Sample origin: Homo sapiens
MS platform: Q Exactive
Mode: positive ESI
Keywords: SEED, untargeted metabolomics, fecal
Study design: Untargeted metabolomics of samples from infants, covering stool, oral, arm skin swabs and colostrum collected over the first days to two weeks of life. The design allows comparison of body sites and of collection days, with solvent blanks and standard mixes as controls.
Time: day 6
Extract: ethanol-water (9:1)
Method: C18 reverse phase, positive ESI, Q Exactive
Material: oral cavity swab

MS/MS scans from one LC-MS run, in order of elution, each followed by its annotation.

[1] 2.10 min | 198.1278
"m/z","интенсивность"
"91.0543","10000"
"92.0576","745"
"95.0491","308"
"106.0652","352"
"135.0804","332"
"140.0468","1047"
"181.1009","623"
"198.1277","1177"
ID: Assigned ions: 181.1009 C14H13+, 91.0543 C7H7+. Ion formula C14H16N+; adduct and structure open. Class: Benzene and substituted derivatives.

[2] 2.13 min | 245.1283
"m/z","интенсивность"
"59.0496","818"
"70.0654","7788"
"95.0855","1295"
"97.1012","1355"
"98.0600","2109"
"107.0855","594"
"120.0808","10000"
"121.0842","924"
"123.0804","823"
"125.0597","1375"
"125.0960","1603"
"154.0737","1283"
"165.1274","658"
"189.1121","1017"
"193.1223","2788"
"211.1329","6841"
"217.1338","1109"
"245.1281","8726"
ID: Fragments: 120.0808 C8H10N+, 98.0600 C5H8NO+, 70.0654 C4H8N+. Ion C14H17N2O2+, likely [M+H]+ of C14H16N2O2; structure open.
Structure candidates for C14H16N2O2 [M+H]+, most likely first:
cyclo(L-Phe-D-Pro), O=C1NC(Cc2ccccc2)C(=O)N2CCCC12 (25%)
something else (75%)

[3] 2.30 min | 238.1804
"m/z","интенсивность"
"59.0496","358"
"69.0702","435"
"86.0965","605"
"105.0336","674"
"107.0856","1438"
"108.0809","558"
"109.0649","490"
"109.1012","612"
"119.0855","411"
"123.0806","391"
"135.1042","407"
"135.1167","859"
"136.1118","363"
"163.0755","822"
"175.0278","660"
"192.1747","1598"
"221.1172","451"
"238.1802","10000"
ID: Main product ions: 192.1747 C13H22N+, 135.1167 C10H15+, 107.0856 C8H11+. Ion C14H24NO2+, likely [M+H]+ of C14H23NO2; structure open. Class: Carboxylic acids and derivatives.
